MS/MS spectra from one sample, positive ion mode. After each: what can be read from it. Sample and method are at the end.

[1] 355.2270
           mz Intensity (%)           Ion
       81.070            24       C6H9+
       91.054            22       C7H7+
       93.070            25       C7H9+
      105.070            28       C8H9+
      107.086            27      C8H11+
      109.101            24      C8H13+
      119.086            27      C9H11+
      133.101            46     C10H13+
      147.117            25     C11H15+
      175.112            25    C12H15O+
      183.117            91     C14H15+
      197.133            31     C15H17+
      207.117            19     C16H15+
      225.128            50    C16H17O+
      239.143            44    C17H19O+
      281.190           100    C20H25O+
      323.200            51   C22H27O2+
      355.229            77   precursor
Assignment: The ion is C23H31O3+. Observed at 636 s.

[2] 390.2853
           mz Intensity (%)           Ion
       81.070             5       C6H9+
       83.049            16      C5H7O+
       97.065             9      C6H9O+
      101.060            17     C5H9O2+
      111.044           100     C6H7O2+
      115.076            41    C6H11O2+
      129.055            42     C6H9O3+
      143.070            66    C7H11O3+
      147.065            10    C6H11O4+
      161.081            54    C7H13O4+
      163.148            17     C12H19+
      181.159            17    C12H21O+
      213.185            15   C13H25O2+
      223.133             6
      309.207             9   C18H29O4+
      327.217             5   C18H31O5+
      341.236             6
      359.243             9   C19H35O6+
Assignment: Likely formula C20H36O6 ([M+NH4]+, ion C20H40NO6+). Class: Fatty Acyls. Observed at 642 s.

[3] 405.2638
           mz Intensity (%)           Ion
       79.055             3
       81.070             4       C6H9+
       91.054             3
       93.070             9       C7H9+
       95.086             3
      105.070             4
      107.086             7      C8H11+
      109.065             4
      119.086             7      C9H11+
      121.101            21      C9H13+
      123.081             4
      133.101             6     C10H13+
      135.117             4     C10H15+
      145.101            11     C11H13+
      147.117             4
      151.112             3
      163.112            50    C11H15O+
      181.123           100   C11H17O2+
Assignment: The ion is C24H37O5+. Observed at 635 s.

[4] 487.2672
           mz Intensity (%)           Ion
       81.070             7       C6H9+
       93.070             8       C7H9+
      107.086            11      C8H11+
      109.101             7      C8H13+
      119.086             8      C9H11+
      121.101             7      C9H13+
      131.086             7     C10H11+
      133.101            11     C10H13+
      135.081            12     C9H11O+
      145.101             7     C11H13+
      147.117             8     C11H15+
      151.112             7    C10H15O+
      163.076            11   C10H11O2+
      164.079             8
      171.138            24   C10H19O2+
      172.142            14
      277.143             9
      487.267           100   precursor
Assignment: The ion is C26H40NaO7+. This ion alone may not settle the call. Observed at 640 s.

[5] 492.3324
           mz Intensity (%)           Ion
      105.070            41       C8H9+
      107.086            50      C8H11+
      119.086            47      C9H11+
      121.101            41      C9H13+
      131.086            70     C10H11+
      133.101            68     C10H13+
      145.101            59     C11H13+
      147.081            44    C10H11O+
      147.117            57     C11H15+
      149.096            84    C10H13O+
      151.112            79    C10H15O+
      163.112            49    C11H15O+
      167.107            65   C10H15O2+
      191.107            64   C12H15O2+
      193.122            43   C12H17O2+
      205.122            55   C13H17O2+
      223.133           100   C13H19O3+
      233.117            45   C14H17O3+
Assignment: The ion is C28H46NO6+. Observed at 620 s.

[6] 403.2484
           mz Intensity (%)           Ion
       93.070            17       C7H9+
       95.086            57      C7H11+
      105.070            23       C8H9+
      107.086            22      C8H11+
      109.101            22      C8H13+
      119.086            25      C9H11+
      121.101            16      C9H13+
      131.086            18     C10H11+
      133.101           100     C10H13+
      137.096            22     C9H13O+
      149.096            19    C10H13O+
      151.076            16    C9H11O2+
      161.133            39     C12H17+
      169.086            31    C9H13O3+
      177.091            16   C11H13O2+
      195.102            19   C11H15O3+
      385.238            15   C24H33O4+
      403.253            20   precursor
Assignment: The ion is C24H35O5+. Observed at 625 s.

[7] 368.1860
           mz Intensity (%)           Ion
       95.086             1
      109.101             2      C8H13+
      133.101             1
      225.079             3
      226.087            37  C14H12NO2+
      238.086             3  C15H12NO2+
      252.102             2  C16H14NO2+
      262.123             2   C18H16NO+
      266.081             2  C16H12NO3+
      268.097             2  C16H14NO3+
      276.139             2   C19H18NO+
      294.149            33  C19H20NO2+
      298.108             3  C17H16NO4+
      308.165             3  C20H22NO2+
      333.279             2
      336.160            10  C21H22NO3+
      354.171             2  C21H24NO4+
      368.186           100   precursor
Assignment: The ion is C22H26NO4+. Observed at 623 s.

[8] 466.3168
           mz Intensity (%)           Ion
       93.070            51       C7H9+
      105.070            45       C8H9+
      119.086            49      C9H11+
      131.086            46     C10H11+
      133.101           100     C10H13+
      145.101            45     C11H13+
      147.117            93     C11H15+
      151.112            74    C10H15O+
      207.102            58   C12H15O3+
      207.138            57   C13H19O2+
      225.147            45
      269.154            56
      325.216            49
      339.232            84   C23H31O2+
      357.243            92   C23H33O3+
      375.254            83   C23H35O4+
      399.256            66
      431.282            54
Assignment: Likely formula C26H40O6 ([M+NH4]+, ion C26H44NO6+). Observed at 624 s.

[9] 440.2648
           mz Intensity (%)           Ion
       79.054            23       C6H7+
       93.070            22       C7H9+
      105.070            23       C8H9+
      107.086            91      C8H11+
      117.070            34       C9H9+
      121.101            76      C9H13+
      131.086            46     C10H11+
      133.101            34     C10H13+
      139.112            33     C9H15O+
      145.101            22     C11H13+
      149.096            37    C10H13O+
      159.065            31    C7H11O4+
      167.107            20   C10H15O2+
      173.133            54     C13H17+
      181.122           100   C11H17O2+
      199.133            71   C11H19O3+
      201.128            21    C14H17O+
      373.238            19
Assignment: The ion is C23H38NO7+. Observed at 633 s.

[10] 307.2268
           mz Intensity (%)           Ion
       95.086             3
      107.086             8      C8H11+
      109.101             3
      121.101             4      C9H13+
      133.101             3
      135.117             6     C10H15+
      147.117             6     C11H15+
      149.096             7    C10H13O+
      151.112             6    C10H15O+
      163.112            15    C11H15O+
      173.133             3
      175.148             4     C13H19+
      177.128             4
      229.195             4
      247.206            20    C17H27O+
      257.190             6    C18H25O+
      275.201           100   C18H27O2+
      307.228            10   precursor
Assignment: Likely formula C19H30O3 ([M+H]+, ion C19H31O3+). Observed at 634 s.

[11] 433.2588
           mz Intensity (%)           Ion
       91.054             9       C7H7+
       93.070            13       C7H9+
      105.070            14       C8H9+
      107.086            16      C8H11+
      119.086            10      C9H11+
      121.065            11      C8H9O+
      121.101            15      C9H13+
      131.086           100     C10H11+
      133.101            11     C10H13+
      143.070             9    C7H11O3+
      145.101            58     C11H13+
      147.117             8     C11H15+
      149.096            89    C10H13O+
      151.112             8    C10H15O+
      163.112            32    C11H15O+
      191.107            36   C12H15O2+
      205.123            27   C13H17O2+
      223.133            70   C13H19O3+
Assignment: The ion is C25H37O6+. Observed at 640 s.

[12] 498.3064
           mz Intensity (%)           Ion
       89.060            22     C4H9O2+
      102.055           100
      131.086            31     C10H11+
      133.101            59     C10H13+
      147.117            34     C11H15+
      151.112            56    C10H15O+
      161.096            36    C11H13O+
      169.050            47     C8H9O4+
      169.086            25    C9H13O3+
      179.107            35   C11H15O2+
      189.091            28   C12H13O2+
      193.123            36   C12H17O2+
      207.102            37   C12H15O3+
      207.138            23   C13H19O2+
      221.117            30   C13H17O3+
      223.133            49   C13H19O3+
      225.149            56   C13H21O3+
      239.128            24   C13H19O4+
Assignment: The ion is C26H44NO8+. Observed at 624 s.

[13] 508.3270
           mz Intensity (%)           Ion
       81.070             4       C6H9+
       91.054             4
       93.070             8       C7H9+
      105.070             5       C8H9+
      107.086             4      C8H11+
      109.065             4
      111.081             4
      117.055            17     C5H9O3+
      119.086             4
      131.086             4
      133.101            18     C10H13+
      147.117            13     C11H15+
      149.096             6    C10H13O+
      151.112            31    C10H15O+
      165.128             4    C11H17O+
      175.112             6    C12H15O+
      193.123            13   C12H17O2+
      267.159           100   C15H23O4+
Assignment: Likely formula C28H42O7 ([M+NH4]+, ion C28H46NO7+). Observed at 639 s.

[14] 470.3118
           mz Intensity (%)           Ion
       83.049            11      C5H7O+
       83.086             9      C6H11+
       97.065             7      C6H9O+
      111.044            51     C6H7O2+
      115.075            30    C6H11O2+
      129.055            19     C6H9O3+
      133.101            20     C10H13+
      143.070            27    C7H11O3+
      147.117            14     C11H15+
      151.112            47    C10H15O+
      161.081            19    C7H13O4+
      175.112           100    C12H15O+
      193.122            28   C12H17O2+
      211.133            17   C12H19O3+
      293.211            14   C18H29O3+
      311.222            12   C18H31O4+
      403.248            20   C24H35O5+
      421.260            12   C24H37O6+
Assignment: The ion is C25H44NO7+. Observed at 624 s.

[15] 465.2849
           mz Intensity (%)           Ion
      105.070             7       C8H9+
      107.086             9      C8H11+
      121.101             9      C9H13+
      131.086            39     C10H11+
      133.101             9     C10H13+
      135.081             6     C9H11O+
      145.101            28     C11H13+
      147.117            12     C11H15+
      149.096            98    C10H13O+
      151.112             9    C10H15O+
      163.112            29    C11H15O+
      167.107           100   C10H15O2+
      191.107            39   C12H15O2+
      205.122            18   C13H17O2+
      209.117            10   C12H17O3+
      223.133            64   C13H19O3+
      227.128             7   C12H19O4+
      241.144            22   C13H21O4+
Assignment: The ion is C26H41O7+. Observed at 635 s.

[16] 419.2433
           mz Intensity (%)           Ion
       93.070             9       C7H9+
      107.086             9      C8H11+
      109.065            11      C7H9O+
      121.101             8      C9H13+
      131.086             7     C10H11+
      133.101            12     C10H13+
      135.081            19     C9H11O+
      139.076            28    C8H11O2+
      149.096            29    C10H13O+
      151.112            36    C10H15O+
      153.091             8    C9H13O2+
      167.071            17    C9H11O3+
      175.112             7    C12H15O+
      177.091             9   C11H13O2+
      181.086           100   C10H13O3+
      193.123            17   C12H17O2+
      195.102            34   C11H15O3+
      209.117            74   C12H17O3+
Assignment: The ion is C24H35O6+. Observed at 629 s.

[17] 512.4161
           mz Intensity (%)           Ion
       89.060           100     C4H9O2+
      131.086            10     C10H11+
      132.089             4
      133.086            81    C6H13O3+
      145.101             5     C11H13+
      147.117             4     C11H15+
      149.096             9    C10H13O+
      150.100             4
      175.112             5    C12H15O+
      177.112            18    C8H17O4+
      191.107             4   C12H15O2+
      221.118             7   C13H17O3+
      223.133             8   C13H19O3+
      224.137             5
      239.149             4   C10H23O6+
      253.144             4   C14H21O4+
      283.176             4   C12H27O7+
      327.202            52   C14H31O8+
Assignment: Likely formula C26H54O8 ([M+NH4]+, ion C26H58NO8+). Observed at 629 s.
Structure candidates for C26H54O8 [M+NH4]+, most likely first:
- 0.30 Dodecylheptaglycol, CCCCCCCCCCCCOCCOCCOCCOCCOCCOCCOCCO
- 0.05 CCCCCCCCCCC(C)OCCOCCOCCOCCOCCOCCOCCO (in silico)
- 0.65 not listed

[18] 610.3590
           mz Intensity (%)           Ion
       93.070            40       C7H9+
      105.070            31       C8H9+
      109.065            33      C7H9O+
      131.086            55     C10H11+
      133.101            78     C10H13+
      135.080            44     C9H11O+
      145.101            37     C11H13+
      147.117            65     C11H15+
      149.096            43    C10H13O+
      151.112           100    C10H15O+
      175.112            42    C12H15O+
      193.123            60   C12H17O2+
      223.133            32   C13H19O3+
      225.148            49   C13H21O3+
      241.123            30   C16H17O2+
      249.148            30   C15H21O3+
      319.154            30   C18H23O5+
      337.165            47   C18H25O6+
Assignment: Likely formula C32H48O10 ([M+NH4]+, ion C32H52NO10+). Observed at 627 s.

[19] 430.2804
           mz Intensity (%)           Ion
       81.034             5      C5H5O+
       85.065             5      C5H9O+
       97.065            19      C6H9O+
       99.044             6     C5H7O2+
      109.065             4      C7H9O+
      113.060            82     C6H9O2+
      125.060             8     C7H9O2+
      133.101            15     C10H13+
      147.117            14     C11H15+
      151.112            20    C10H15O+
      157.086            11    C8H13O3+
      169.086             4    C9H13O3+
      175.112             7    C12H15O+
      193.122             5   C12H17O2+
      207.138            10   C13H19O2+
      225.149            31   C13H21O3+
      311.295           100   C20H39O2+
      381.229             6
Assignment: Likely formula C22H36O7 ([M+NH4]+, ion C22H40NO7+). Observed at 627 s.

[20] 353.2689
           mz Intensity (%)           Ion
       81.070            67       C6H9+
       93.070            53       C7H9+
       95.086           100      C7H11+
      107.086            65      C8H11+
      109.101            78      C8H13+
      119.086            50      C9H11+
      121.101            76      C9H13+
      133.101            54     C10H13+
      135.117            90     C10H15+
      137.133            42     C10H17+
      145.101            36     C11H13+
      159.117            33     C12H15+
      161.133            48     C12H17+
      173.133            35     C13H17+
      175.149            31     C13H19+
      279.174            40
      317.248            72   C21H33O2+
      335.260            45
Assignment: Likely formula C21H36O4 ([M+H]+, ion C21H37O4+). Observed at 639 s.

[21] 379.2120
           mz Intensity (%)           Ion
      121.101             7      C9H13+
      133.101            12     C10H13+
      147.117            11     C11H15+
      149.096            16    C10H13O+
      155.071            27    C8H11O3+
      167.071            35    C9H11O3+
      175.112            44    C12H15O+
      181.086             8   C10H13O3+
      199.112            13    C14H15O+
      217.123            37   C14H17O2+
      223.112             8
      231.102             8   C14H15O3+
      287.165            35   C18H23O3+
      301.180            28   C19H25O3+
      311.164            14   C20H23O3+
      329.175            93   C20H25O4+
      347.185            27   C20H27O5+
      361.202           100   C21H29O5+
Assignment: The ion is C21H31O6+. Observed at 644 s.

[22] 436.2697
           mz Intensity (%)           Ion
       93.070             4
      109.065             6      C7H9O+
      133.101             4     C10H13+
      135.081            11     C9H11O+
      139.075            24    C8H11O2+
      149.096            24    C10H13O+
      151.112            22    C10H15O+
      153.091             6    C9H13O2+
      167.070            14    C9H11O3+
      167.107             3
      175.112             3
      177.091             4
      181.086            99   C10H13O3+
      193.122            15   C12H17O2+
      195.102            30   C11H15O3+
      209.117           100   C12H17O3+
      387.217             5   C23H31O5+
Assignment: Likely formula C24H34O6 ([M+NH4]+, ion C24H38NO6+). Observed at 628 s.

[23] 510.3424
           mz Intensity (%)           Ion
      107.086             5      C8H11+
      131.086            28     C10H11+
      133.101             9     C10H13+
      135.081             6     C9H11O+
      145.101            17     C11H13+
      147.117             6     C11H15+
      149.096            64    C10H13O+
      163.112            23    C11H15O+
      167.107            90   C10H15O2+
      177.091            10   C11H13O2+
      191.107            39   C12H15O2+
      205.086             7   C12H13O3+
      205.122            17   C13H17O2+
      209.117            19   C12H17O3+
      223.133           100   C13H19O3+
      227.128             9   C12H19O4+
      241.144            91   C13H21O4+
      269.138             7   C14H21O5+
Assignment: Likely formula C28H44O7 ([M+NH4]+, ion C28H48NO7+). Observed at 637 s.

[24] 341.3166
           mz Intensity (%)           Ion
      142.159            36     C9H20N+
      170.154            39   C10H20NO+
      172.170            45   C10H22NO+
      184.170             5   C11H22NO+
      212.165            90  C12H22NO2+
      313.322           100  C19H41N2O+
      341.317            13   precursor
Assignment: Likely formula C20H40N2O2 ([M+H]+, ion C20H41N2O2+). Observed at 622 s.

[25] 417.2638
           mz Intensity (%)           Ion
       93.070            22       C7H9+
       95.086            33      C7H11+
      105.070            19       C8H9+
      107.086            26      C8H11+
      109.101            22      C8H13+
      119.086            21      C9H11+
      131.086            19     C10H11+
      133.101            33     C10H13+
      145.101            20     C11H13+
      151.112            25    C10H15O+
      157.101            19     C12H13+
      159.117            26     C12H15+
      215.143            25    C15H19O+
      227.180            19     C17H23+
      321.221            19    C23H29O+
      367.227            20   C24H31O3+
      399.254           100   C25H35O4+
      417.266            53   precursor
Assignment: The ion is C25H37O5+. Observed at 623 s.

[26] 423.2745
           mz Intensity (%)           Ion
       75.044             8     C3H7O2+
       81.070             6       C6H9+
       93.070             8       C7H9+
       95.086             7      C7H11+
      107.086            67      C8H11+
      109.065             9      C7H9O+
      121.101            92      C9H13+
      123.117            12      C9H15+
      139.112            48     C9H15O+
      149.096            41    C10H13O+
      151.112             7    C10H15O+
      167.107            15   C10H15O2+
      181.122           100   C11H17O2+
      199.133            46   C11H19O3+
      341.211             7   C22H29O3+
      345.243             8   C22H33O3+
      355.227            10   C23H31O3+
      373.238            17   C23H33O4+
Assignment: The ion is C24H39O6+. Observed at 639 s.

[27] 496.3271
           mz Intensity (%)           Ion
      107.086            10      C8H11+
      119.086             9      C9H11+
      121.101            10      C9H13+
      131.086            32     C10H11+
      133.101            11     C10H13+
      135.081            12     C9H11O+
      145.101            28     C11H13+
      147.117            13     C11H15+
      149.096            86    C10H13O+
      151.112            15    C10H15O+
      163.112            29    C11H15O+
      167.107           100   C10H15O2+
      191.107            42   C12H15O2+
      205.123            24   C13H17O2+
      209.117            17   C12H17O3+
      223.133            99   C13H19O3+
      227.128            14   C12H19O4+
      241.144            69   C13H21O4+
Assignment: Likely formula C27H42O7 ([M+NH4]+, ion C27H46NO7+). Observed at 636 s.

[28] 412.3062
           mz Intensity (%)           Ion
       81.070            13       C6H9+
       91.054            17       C7H7+
       93.070            15       C7H9+
       99.044           100     C5H7O2+
      101.060            32     C5H9O2+
      105.070            15       C8H9+
      117.070            20       C9H9+
      119.086            12      C9H11+
      129.055            16     C6H9O3+
      129.070            16      C10H9+
      131.070            78    C6H11O3+
      131.085            27     C10H11+
      133.101            23     C10H13+
      145.101            17     C11H13+
      147.117            18     C11H15+
      151.112            21    C10H15O+
      187.148            25     C14H19+
      225.148            21   C13H21O3+
Assignment: Likely formula C23H38O5 ([M+NH4]+, ion C23H42NO5+). Observed at 627 s.

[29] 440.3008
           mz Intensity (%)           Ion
       75.044             6     C3H7O2+
       81.070             5       C6H9+
       93.070             6       C7H9+
       95.086             6      C7H11+
      107.086            45      C8H11+
      121.101            60      C9H13+
      123.117             7      C9H15+
      133.101             6     C10H13+
      139.112            33     C9H15O+
      149.096            32    C10H13O+
      151.112             7    C10H15O+
      167.107            15   C10H15O2+
      181.123           100   C11H17O2+
      199.133            82   C11H19O3+
      345.243             6   C22H33O3+
      355.227             9   C23H31O3+
      373.238            20   C23H33O4+
      405.264            14   C24H37O5+
Assignment: Likely formula C24H38O6 ([M+NH4]+, ion C24H42NO6+). Observed at 640 s.

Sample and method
Source given for the study: Ocean Environmental Samples
MS platform: Q Exactive
Sample: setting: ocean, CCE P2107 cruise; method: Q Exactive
Study: 220420 CCEP2107JA EnvMetabOrbi
Tags: Ocean
Repository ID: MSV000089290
